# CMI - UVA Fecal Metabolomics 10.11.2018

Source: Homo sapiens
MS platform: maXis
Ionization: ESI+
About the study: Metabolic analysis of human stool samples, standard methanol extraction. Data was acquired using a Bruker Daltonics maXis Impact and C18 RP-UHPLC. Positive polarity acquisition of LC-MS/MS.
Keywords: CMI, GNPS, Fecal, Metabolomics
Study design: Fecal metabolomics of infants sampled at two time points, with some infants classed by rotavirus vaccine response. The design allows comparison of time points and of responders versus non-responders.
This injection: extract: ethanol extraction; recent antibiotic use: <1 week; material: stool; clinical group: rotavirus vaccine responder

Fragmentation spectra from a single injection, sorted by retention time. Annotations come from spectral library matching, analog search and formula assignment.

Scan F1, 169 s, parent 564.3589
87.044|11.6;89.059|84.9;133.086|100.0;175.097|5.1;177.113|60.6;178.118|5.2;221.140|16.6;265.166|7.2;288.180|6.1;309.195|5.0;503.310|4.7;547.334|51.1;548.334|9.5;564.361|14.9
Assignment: Main product ions: 177.113 C8H17O4+, 133.086 C6H13O3+, 89.059 C4H9O2+. Tentative: dodecaethylene glycol (C24H50O13, [M+NH4]+), OCCOCCOCCOCCOCCOCCOCCOCCOCCOCCOCCOCCO, or a close isomer. Belongs to Organic oxygen compounds > Organooxygen compounds.

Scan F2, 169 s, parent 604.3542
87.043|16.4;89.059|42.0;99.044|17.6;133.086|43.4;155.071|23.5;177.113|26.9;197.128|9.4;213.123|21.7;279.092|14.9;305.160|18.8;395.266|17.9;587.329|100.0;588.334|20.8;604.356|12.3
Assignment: Peaks explained: 587.329 C26H51O14+, 305.160 C14H25O7+, 177.113 C8H17O4+, 155.071 C8H11O3+, 133.086 C6H13O3+, 89.059 C4H9O2+. C26H54NO14+; most likely C26H50O14 as [M+NH4]+. No structure assigned. Confidence 0.93.

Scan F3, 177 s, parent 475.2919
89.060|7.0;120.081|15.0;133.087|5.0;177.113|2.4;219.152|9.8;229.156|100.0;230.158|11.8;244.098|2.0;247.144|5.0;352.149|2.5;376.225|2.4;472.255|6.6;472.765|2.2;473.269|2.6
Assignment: C25H39N4O5+; most likely C25H38N4O5 as [M+H]+. No structure assigned. Confidence 0.97.
Candidates for C25H38N4O5 [M+H]+, with the chance of each: CCC(C)C(NC(=O)C1CCCN1C(=O)C(Cc1ccccc1)NC(=O)C(N)C(C)C)C(=O)O (in silico), p=12%; CC(C)CC(NC(=O)C1CCCN1C(=O)C(Cc1ccccc1)NC(=O)C(N)C(C)C)C(=O)O (in silico), p=5%; something else, p=83%

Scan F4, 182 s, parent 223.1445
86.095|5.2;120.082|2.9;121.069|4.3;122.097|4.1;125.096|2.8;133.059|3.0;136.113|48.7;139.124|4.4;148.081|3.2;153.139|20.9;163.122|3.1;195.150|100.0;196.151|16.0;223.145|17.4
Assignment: Assigned ions: 195.150 C11H19N2O+, 153.139 C9H17N2+, 139.124 C8H15N2+, 136.113 C9H14N+. Ion formula C12H19N2O2+; adduct and structure open. Confidence 1.00.

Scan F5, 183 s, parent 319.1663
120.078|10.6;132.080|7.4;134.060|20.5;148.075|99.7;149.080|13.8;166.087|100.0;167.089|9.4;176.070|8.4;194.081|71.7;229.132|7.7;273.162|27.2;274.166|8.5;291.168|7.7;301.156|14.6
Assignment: Peaks explained: 301.156 C17H21N2O3+, 194.081 C10H12NO3+, 176.070 C10H10NO2+, 166.087 C9H12NO2+, 148.075 C9H10NO+, 134.060 C8H8NO+. C17H23N2O4+; most likely C17H22N2O4 as [M+H]+. No structure assigned. Confidence 0.85.

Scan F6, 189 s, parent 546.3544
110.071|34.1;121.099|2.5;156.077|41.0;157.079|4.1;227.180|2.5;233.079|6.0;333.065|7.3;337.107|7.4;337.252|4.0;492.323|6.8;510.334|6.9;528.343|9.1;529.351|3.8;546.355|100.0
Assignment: Peaks explained: 528.343 C30H46N3O5+, 510.334 C30H44N3O4+, 156.077 C6H10N3O2+, 110.071 C5H8N3+. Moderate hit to His-CA, CC(CCC(=O)NC(Cc1c[nH]cn1)C(=O)O)C1CCC2C3C(O)CC4CC(O)CCC4(C)C3CC(O)C12C; C30H47N3O6 as [M+H]+. The formula is firmer than the structure. Alternative with the same formula: His-bMCA (CC(CCC(=O)NC(Cc1c[nH]cn1)C(=O)O)C1CCC2C3C(O)C(O)C4CC(O)CCC4(C)C3CCC12C).

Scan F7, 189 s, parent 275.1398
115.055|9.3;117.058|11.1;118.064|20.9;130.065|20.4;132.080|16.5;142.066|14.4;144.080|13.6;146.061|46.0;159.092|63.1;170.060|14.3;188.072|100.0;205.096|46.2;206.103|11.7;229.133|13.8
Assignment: Fragments: 188.072 C11H10NO2+, 159.092 C10H11N2+, 146.061 C9H8NO+. C15H19N2O3+; most likely C15H18N2O3 as [M+H]+. No structure assigned. Confidence 0.94.
Candidates for C15H18N2O3 [M+H]+, with the chance of each: 3-(1H-indol-3-yl)-2-(2-methylpropanamido)propanoic acid, CC(C)C(=O)NC(Cc1c[nH]c2ccccc12)C(=O)O, p=7%; C4:0 N-Acyl Tryptophan, CCCC(=O)NC(Cc1c[nH]c2ccccc12)C(=O)O (in silico), p=5%; something else, p=88%

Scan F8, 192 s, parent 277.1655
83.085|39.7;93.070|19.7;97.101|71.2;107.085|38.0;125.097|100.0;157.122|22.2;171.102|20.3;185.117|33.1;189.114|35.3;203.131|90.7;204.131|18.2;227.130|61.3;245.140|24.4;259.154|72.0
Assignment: C13H25O6+; most likely C13H24O6 as [M+H]+. No structure assigned. Confidence 0.96.
Candidates for C13H24O6 [M+H]+, with the chance of each: 9-O-(2,3-dihydroxypropyl) 1-O-methyl nonanedioate, COC(=O)CCCCCCCC(=O)OCC(O)CO (in silico), p=7%; something else, p=93%

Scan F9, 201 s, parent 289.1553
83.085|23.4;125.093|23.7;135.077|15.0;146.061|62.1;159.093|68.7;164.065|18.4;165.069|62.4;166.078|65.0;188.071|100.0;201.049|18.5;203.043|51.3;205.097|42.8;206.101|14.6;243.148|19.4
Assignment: Assigned ions: 188.071 C11H10NO2+, 165.069 C13H9+. C16H21N2O3+; most likely C16H20N2O3 as [M+H]+. No structure assigned. Class: Carboxylic acids and derivatives. Confidence 0.91.
Candidates for C16H20N2O3 [M+H]+, with the chance of each: Trp-C5:0, CCCCC(=O)NC(Cc1c[nH]c2ccccc12)C(=O)O, p=30%; N-(2-methylbutanoyl)-tryptophan, CCC(C)C(=O)NC(Cc1c[nH]c2ccccc12)C(=O)O, p=17%; 3-(1H-indol-3-yl)-2-(3-methylbutanoylamino)propanoic acid, CC(C)CC(=O)NC(Cc1c[nH]c2ccccc12)C(=O)O (in silico), p=4%; CC(C)(C)C(=O)NC(Cc1c[nH]c2ccccc12)C(=O)O, p=4%; something else, p=45%

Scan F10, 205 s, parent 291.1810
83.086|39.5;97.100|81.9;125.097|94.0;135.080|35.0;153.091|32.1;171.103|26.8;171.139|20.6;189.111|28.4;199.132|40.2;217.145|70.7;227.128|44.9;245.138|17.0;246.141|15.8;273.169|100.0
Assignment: Assigned ions: 273.169 C14H25O5+, 227.128 C12H19O4+, 199.132 C11H19O3+, 125.097 C8H13O+. C14H27O6+; most likely C14H26O6 as [M+H]+. No structure assigned. Confidence 0.96.
Candidates for C14H26O6 [M+H]+, with the chance of each: 9-O-(2,3-dihydroxypropyl) 1-O-ethyl nonanedioate, CCOC(=O)CCCCCCCC(=O)OCC(O)CO (in silico), p=18%; something else, p=82%

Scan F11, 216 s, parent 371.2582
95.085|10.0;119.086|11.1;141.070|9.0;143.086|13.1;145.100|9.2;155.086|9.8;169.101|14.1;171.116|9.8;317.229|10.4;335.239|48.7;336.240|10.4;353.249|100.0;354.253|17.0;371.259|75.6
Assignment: Fragments: 353.249 C24H33O2+, 335.239 C24H31O+, 169.101 C13H13+, 143.086 C11H11+. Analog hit: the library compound | CC(CCC(=O)O)C1CCC2C3CC(=O)C4CC(O)CCC4(C)C3CCC12C | [M+H-H2O]+ | delta -2.0157 | -H2. (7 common, 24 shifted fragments) Ion formula C24H35O3+. The formula is firmer than the structure.

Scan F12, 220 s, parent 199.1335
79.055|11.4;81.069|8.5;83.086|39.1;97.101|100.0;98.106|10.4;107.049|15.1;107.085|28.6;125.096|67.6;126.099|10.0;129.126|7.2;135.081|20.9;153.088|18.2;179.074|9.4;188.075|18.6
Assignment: Main product ions: 125.096 C8H13O+, 97.101 C7H13+, 83.086 C6H11+. Ion formula C11H19O3+; adduct and structure open. Confidence 1.00.
Candidates for C11H20O4 [M+H-H2O]+, with the chance of each: azelaic acid monoethyl ester, CCOC(=O)CCCCCCCC(=O)O, p=30%; something else, p=70%
